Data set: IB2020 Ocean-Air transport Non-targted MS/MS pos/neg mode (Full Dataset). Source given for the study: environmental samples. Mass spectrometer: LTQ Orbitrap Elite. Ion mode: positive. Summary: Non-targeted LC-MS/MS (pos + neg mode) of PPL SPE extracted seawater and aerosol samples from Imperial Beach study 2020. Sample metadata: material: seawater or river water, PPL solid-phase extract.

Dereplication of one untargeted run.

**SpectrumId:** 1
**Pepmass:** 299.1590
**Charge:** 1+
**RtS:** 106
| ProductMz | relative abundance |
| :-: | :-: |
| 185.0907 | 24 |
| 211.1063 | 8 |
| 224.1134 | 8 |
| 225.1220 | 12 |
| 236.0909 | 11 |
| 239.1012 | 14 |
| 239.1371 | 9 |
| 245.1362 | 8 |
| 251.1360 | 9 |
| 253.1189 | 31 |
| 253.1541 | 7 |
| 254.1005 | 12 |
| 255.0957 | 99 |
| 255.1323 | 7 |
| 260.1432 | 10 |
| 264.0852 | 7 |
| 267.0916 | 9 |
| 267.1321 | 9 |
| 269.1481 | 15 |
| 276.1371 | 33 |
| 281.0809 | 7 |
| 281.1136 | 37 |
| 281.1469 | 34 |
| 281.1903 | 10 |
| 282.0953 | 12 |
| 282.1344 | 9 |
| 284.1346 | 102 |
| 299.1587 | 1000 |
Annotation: Likely formula C14H22N2O5 ([M+H]+, ion C14H23N2O5+).

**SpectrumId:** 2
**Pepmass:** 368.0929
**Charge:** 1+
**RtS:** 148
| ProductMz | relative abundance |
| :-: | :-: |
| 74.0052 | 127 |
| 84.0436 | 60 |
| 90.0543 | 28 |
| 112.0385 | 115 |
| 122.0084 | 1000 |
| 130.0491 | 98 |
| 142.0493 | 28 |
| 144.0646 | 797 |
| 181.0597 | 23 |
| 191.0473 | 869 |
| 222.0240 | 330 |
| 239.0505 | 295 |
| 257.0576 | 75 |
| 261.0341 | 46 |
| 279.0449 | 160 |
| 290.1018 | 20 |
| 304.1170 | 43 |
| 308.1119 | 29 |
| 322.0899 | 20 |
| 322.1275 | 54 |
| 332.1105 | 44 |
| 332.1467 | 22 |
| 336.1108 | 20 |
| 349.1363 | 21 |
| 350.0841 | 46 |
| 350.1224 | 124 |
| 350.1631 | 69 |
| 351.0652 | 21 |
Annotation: Likely formula C12H21N3O6S2 ([M+H]+, ion C12H22N3O6S2+).

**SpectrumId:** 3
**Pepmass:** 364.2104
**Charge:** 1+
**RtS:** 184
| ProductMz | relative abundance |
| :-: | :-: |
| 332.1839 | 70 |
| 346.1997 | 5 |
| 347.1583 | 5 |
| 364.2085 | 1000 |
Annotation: Composition C20H30NO5+; not identified further.

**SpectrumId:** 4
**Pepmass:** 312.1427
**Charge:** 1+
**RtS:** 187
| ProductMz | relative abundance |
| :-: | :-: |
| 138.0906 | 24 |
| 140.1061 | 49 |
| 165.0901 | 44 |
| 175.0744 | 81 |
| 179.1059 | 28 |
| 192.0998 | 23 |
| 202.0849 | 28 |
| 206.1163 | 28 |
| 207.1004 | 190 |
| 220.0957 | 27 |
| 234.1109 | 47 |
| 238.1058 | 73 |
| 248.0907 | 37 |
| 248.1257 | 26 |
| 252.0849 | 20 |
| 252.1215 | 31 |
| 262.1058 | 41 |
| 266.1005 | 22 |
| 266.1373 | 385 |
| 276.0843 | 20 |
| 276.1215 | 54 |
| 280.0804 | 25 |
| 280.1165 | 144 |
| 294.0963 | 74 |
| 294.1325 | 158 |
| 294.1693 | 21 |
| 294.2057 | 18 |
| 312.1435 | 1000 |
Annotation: Peaks explained: 266.1373 C14H20NO4+, 207.1004 C12H15O3+. Likely formula C15H21NO6 ([M+H]+, ion C15H22NO6+).
Ranked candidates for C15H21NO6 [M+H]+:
0.22 Domoic acid, CC(=CC=CC(C)C(=O)O)C1CNC(C(=O)O)C1CC(=O)O
0.78 not listed

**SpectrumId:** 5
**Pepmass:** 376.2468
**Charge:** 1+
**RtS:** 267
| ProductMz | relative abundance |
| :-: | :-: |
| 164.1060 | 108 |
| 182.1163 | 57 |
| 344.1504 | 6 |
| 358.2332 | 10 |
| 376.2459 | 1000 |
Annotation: Composition C22H34NO4+; not identified further.

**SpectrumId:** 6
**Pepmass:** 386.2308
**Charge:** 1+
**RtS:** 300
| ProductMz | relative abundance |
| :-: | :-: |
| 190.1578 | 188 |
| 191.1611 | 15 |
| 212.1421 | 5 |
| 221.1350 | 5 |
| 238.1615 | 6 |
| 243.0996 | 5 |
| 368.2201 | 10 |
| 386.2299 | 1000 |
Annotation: Best ion formula, uncertain: C23H32NO4+.

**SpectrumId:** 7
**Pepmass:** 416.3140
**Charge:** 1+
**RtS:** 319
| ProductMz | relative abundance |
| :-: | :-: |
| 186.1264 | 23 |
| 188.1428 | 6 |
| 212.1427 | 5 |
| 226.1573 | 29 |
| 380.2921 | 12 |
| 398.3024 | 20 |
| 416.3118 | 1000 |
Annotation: Composition C26H42NO3+; not identified further.

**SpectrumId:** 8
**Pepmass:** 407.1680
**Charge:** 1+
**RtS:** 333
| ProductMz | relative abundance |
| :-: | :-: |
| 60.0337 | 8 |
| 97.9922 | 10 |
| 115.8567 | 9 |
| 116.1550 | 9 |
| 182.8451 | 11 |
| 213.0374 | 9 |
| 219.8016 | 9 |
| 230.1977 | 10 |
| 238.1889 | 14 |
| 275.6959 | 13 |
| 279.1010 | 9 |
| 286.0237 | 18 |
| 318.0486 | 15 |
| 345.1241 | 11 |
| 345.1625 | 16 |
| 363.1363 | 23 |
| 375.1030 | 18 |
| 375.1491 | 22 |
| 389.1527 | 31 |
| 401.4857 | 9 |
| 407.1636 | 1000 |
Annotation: No annotation.

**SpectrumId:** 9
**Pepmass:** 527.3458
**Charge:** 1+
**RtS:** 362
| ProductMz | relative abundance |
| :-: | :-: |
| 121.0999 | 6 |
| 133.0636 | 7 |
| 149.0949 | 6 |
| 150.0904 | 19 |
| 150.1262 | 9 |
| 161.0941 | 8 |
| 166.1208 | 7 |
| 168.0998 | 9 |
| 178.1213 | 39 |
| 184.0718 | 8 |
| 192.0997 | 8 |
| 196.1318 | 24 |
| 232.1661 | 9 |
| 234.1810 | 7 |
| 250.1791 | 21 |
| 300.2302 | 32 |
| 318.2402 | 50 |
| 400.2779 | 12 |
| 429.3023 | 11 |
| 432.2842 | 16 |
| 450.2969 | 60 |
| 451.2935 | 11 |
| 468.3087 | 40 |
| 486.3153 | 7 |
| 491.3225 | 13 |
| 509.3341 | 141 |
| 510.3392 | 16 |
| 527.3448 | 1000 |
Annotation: Composition C31H47N2O5+; not identified further.

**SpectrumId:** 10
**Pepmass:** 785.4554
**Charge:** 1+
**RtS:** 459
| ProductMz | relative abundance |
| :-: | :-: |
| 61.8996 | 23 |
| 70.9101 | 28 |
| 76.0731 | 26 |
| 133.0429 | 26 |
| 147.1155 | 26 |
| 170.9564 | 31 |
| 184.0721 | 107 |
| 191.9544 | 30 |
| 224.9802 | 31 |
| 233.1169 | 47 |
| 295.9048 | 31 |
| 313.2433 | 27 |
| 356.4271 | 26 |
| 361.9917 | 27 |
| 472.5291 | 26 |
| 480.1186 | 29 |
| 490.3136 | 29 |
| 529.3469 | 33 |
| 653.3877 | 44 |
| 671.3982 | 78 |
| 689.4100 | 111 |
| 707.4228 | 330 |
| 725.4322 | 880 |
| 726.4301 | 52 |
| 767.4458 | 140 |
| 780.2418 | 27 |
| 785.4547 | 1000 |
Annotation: Not annotated.

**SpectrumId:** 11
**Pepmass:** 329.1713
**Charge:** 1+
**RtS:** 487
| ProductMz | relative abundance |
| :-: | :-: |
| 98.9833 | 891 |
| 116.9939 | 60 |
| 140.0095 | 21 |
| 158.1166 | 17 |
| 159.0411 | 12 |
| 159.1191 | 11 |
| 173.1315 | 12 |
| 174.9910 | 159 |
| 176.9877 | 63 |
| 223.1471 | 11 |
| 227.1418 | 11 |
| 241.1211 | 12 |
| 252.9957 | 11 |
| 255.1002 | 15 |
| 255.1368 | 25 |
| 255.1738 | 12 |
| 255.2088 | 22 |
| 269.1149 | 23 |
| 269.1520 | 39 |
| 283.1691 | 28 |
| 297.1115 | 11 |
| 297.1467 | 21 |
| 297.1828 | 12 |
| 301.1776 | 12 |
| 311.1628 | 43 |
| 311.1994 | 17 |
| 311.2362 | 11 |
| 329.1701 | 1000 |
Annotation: Composition C18H26NaO4+; not identified further. This ion alone may not settle the call.

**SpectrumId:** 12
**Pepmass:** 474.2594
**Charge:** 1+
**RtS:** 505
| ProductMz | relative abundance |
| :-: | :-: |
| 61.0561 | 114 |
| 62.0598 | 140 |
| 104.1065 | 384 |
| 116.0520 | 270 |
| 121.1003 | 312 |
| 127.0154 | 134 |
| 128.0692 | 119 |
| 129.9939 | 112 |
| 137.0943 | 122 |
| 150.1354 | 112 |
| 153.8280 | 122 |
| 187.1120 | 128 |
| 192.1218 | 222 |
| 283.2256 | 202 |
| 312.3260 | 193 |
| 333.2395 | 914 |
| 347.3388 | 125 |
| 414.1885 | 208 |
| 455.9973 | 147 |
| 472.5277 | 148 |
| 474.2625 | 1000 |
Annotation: Fragment formulas: 333.2395 C21H33O3+, 121.1003 C9H13+. LPE 18:4, C23H40NO7P, [M+H]+; lysophosphatidylethanolamine by its class-specific fragments.

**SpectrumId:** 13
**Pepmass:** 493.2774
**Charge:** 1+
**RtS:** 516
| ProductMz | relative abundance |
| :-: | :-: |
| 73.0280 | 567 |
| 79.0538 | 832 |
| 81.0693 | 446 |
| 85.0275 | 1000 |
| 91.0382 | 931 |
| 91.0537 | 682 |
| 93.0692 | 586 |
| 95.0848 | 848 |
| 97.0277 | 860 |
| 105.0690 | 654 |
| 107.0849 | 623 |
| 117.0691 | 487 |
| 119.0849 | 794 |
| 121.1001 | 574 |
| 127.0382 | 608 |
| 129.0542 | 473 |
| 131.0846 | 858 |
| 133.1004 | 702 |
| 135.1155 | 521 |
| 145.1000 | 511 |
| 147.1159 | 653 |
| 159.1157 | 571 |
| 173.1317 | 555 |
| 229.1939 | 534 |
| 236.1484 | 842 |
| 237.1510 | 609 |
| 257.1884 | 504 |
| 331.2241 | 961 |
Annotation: Composition C27H41O8+; not identified further.

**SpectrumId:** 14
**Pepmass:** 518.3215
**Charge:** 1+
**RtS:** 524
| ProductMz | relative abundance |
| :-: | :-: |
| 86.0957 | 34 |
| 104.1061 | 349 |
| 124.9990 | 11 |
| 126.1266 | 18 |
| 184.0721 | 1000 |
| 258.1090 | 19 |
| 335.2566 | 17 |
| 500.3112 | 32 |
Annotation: [M+H]+ of LPC 18:3, C26H48NO7P (rule-based lipid annotation).

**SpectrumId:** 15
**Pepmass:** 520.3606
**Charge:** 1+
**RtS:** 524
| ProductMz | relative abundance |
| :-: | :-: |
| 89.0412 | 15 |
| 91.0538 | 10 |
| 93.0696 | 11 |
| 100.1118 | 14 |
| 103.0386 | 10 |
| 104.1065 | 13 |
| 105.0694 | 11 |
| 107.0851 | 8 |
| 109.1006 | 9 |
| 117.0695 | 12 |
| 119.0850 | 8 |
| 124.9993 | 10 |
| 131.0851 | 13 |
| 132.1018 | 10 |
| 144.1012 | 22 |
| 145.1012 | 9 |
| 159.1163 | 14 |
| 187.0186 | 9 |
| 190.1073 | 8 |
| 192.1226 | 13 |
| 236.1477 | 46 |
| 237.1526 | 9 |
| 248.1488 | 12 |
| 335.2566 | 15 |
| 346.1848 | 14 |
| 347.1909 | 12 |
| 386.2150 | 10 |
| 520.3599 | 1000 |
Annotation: Fragments: 335.2566 C21H35O3+, 236.1477 C10H22NO5+, 192.1226 C8H18NO4+, 159.1163 C12H15+, 144.1012 C7H14NO2+, 100.1118 C6H14N+. Level 3: LDGTS 20:5 | C30H49NO6 | [M+H]+.

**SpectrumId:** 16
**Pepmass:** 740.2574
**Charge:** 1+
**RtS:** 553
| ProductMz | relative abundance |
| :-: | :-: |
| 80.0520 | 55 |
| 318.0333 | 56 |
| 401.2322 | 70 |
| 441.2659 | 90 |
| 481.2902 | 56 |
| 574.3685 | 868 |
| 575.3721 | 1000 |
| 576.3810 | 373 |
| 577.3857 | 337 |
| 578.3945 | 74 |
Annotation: Not annotated.

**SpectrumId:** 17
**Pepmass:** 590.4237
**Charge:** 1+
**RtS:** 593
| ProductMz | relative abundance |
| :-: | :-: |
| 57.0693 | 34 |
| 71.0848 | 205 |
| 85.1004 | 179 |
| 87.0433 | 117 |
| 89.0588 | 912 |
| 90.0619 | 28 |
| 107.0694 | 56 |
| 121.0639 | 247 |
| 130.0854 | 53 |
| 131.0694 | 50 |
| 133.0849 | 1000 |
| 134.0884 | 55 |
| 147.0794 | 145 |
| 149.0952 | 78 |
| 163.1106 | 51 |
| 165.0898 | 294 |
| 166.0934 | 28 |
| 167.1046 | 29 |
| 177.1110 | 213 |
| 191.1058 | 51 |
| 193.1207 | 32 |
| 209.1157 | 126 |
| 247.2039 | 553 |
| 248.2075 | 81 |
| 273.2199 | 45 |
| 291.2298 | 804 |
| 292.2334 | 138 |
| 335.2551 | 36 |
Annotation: Composition C31H60NO9+; not identified further.

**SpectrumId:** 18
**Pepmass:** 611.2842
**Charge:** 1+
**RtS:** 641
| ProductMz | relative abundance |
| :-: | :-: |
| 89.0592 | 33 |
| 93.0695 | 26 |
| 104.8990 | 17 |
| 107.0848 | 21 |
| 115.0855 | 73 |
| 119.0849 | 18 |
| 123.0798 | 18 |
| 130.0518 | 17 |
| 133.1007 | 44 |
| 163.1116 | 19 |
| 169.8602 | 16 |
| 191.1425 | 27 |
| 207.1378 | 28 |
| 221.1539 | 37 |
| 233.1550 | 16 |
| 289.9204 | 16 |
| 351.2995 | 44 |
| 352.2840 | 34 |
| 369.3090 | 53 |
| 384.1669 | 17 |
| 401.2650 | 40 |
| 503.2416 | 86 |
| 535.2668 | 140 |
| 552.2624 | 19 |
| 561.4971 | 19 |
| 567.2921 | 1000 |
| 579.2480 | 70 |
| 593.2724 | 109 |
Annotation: Likely formula C35H38N4O6 ([M+H]+, ion C35H39N4O6+). Class: Tetrapyrroles and derivatives.
Ranked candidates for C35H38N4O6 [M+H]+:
0.19 CCC1c2cc3[nH]c4c(c3C)C(=O)C(C(=O)O)c4c3nc(cc4[nH]c(cc(n2)C1C)c(C(C)=O)c4C)C(C)C3CCC(=O)OC
0.04 CCC1c2cc3[nH]c4c(c3C)C(=O)C(C(=O)OC)c4c3nc(cc4[nH]c(cc(n2)C1C)c(C(C)=O)c4C)C(C)C3CCC(=O)O
0.77 not listed

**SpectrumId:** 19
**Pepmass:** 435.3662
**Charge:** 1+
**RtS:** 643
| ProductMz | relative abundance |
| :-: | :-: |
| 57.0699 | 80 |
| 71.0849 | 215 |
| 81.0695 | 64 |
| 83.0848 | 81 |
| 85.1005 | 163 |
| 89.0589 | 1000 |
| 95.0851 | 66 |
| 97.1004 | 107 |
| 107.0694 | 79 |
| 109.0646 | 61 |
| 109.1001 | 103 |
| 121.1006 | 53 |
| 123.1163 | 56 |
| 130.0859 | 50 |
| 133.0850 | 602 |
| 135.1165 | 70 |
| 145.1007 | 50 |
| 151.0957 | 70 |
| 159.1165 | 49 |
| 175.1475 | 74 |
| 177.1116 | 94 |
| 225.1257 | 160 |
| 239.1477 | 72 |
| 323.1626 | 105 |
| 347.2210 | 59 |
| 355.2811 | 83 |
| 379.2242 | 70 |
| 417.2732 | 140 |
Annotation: Likely formula C24H50O6 ([M+H]+, ion C24H51O6+). Class: Organooxygen compounds.
Ranked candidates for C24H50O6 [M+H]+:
0.53 CCCCCCCCCCCCCCOCCOCCOCCOCCOCCO
0.47 not listed

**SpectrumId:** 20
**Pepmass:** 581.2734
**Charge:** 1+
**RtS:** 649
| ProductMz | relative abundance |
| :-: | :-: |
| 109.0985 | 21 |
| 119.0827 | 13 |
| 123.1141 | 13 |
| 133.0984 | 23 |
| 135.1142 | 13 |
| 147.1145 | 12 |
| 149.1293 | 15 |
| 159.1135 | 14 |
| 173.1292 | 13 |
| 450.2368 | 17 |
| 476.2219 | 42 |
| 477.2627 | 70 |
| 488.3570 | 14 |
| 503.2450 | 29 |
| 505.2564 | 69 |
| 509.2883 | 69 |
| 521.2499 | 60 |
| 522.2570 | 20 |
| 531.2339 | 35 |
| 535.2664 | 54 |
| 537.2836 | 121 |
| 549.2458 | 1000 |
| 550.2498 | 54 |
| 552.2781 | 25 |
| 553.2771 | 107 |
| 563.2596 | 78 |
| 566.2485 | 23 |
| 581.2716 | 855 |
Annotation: Fragments: 549.2458 C33H33N4O4+, 537.2836 C33H37N4O3+. Likely formula C34H36N4O5 ([M+H]+, ion C34H37N4O5+). Class: Tetrapyrroles and derivatives.
Ranked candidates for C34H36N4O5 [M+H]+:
0.33 C=CC1=C(C)c2cc3nc(c4c5[nH]c(cc6[nH]c(cc1n2)C(C)C6CC)c(C)c5C(=O)OC4=O)C(CCC(=O)OC)C3C
0.67 not listed

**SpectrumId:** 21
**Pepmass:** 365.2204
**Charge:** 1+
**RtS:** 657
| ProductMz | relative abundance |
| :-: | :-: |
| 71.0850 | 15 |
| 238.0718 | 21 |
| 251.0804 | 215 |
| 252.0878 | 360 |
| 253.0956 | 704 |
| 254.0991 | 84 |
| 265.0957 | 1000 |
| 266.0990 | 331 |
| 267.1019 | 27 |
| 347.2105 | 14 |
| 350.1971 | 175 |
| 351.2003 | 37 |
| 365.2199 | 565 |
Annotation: Likely formula C23H28N2O2 ([M+H]+, ion C23H29N2O2+). Class: Anthracenes.
Ranked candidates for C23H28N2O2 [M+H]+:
0.47 1-(methylamino)-4-(octylamino)anthracene-9,10-dione, CCCCCCCCNc1ccc(NC)c2c1C(=O)c1ccccc1C2=O
0.18 1-(2-ethylhexylamino)-4-(methylamino)anthracene-9,10-dione, CCCCC(CC)CNc1ccc(NC)c2c1C(=O)c1ccccc1C2=O
0.35 not listed

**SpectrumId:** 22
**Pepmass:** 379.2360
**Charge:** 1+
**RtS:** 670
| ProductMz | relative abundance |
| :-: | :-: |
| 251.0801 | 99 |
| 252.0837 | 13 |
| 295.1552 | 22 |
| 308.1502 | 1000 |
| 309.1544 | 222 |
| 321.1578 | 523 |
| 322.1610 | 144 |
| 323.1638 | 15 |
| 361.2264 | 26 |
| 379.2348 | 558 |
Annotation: Assigned ions: 321.1578 C20H21N2O2+, 251.0801 C15H11N2O2+. Likely formula C24H30N2O2 ([M+H]+, ion C24H31N2O2+).
Ranked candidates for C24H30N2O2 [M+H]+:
0.48 1,4-bis(pentylamino)anthracene-9,10-dione, CCCCCNc1ccc(NCCCCC)c2c1C(=O)c1ccccc1C2=O
0.05 1,4-bis(3-methylbutylamino)anthracene-9,10-dione, CC(C)CCNc1ccc(NCCC(C)C)c2c1C(=O)c1ccccc1C2=O
0.04 1,4-bis(2-methylbutylamino)anthracene-9,10-dione, CCC(C)CNc1ccc(NCC(C)CC)c2c1C(=O)c1ccccc1C2=O
0.03 1,5-bis(pentylamino)anthracene-9,10-dione, CCCCCNc1cccc2c1C(=O)c1cccc(NCCCCC)c1C2=O
0.40 not listed

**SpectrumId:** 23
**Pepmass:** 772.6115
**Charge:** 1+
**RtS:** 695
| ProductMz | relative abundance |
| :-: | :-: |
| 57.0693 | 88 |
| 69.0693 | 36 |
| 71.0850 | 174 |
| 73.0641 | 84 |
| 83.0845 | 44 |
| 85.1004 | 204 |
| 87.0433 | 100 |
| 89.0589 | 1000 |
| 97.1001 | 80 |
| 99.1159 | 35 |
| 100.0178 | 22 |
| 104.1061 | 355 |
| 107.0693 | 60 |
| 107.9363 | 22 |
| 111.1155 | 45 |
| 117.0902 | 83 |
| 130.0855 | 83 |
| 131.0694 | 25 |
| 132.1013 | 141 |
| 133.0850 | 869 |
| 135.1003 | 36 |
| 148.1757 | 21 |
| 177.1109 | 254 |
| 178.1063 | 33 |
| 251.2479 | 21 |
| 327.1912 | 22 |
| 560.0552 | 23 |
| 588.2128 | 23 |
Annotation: Assigned ions: 177.1109 C8H17O4+, 133.0850 C6H13O3+, 89.0589 C4H9O2+, 85.1004 C6H13+. Composition C40H86NO12+; not identified further. Class: Organooxygen compounds.
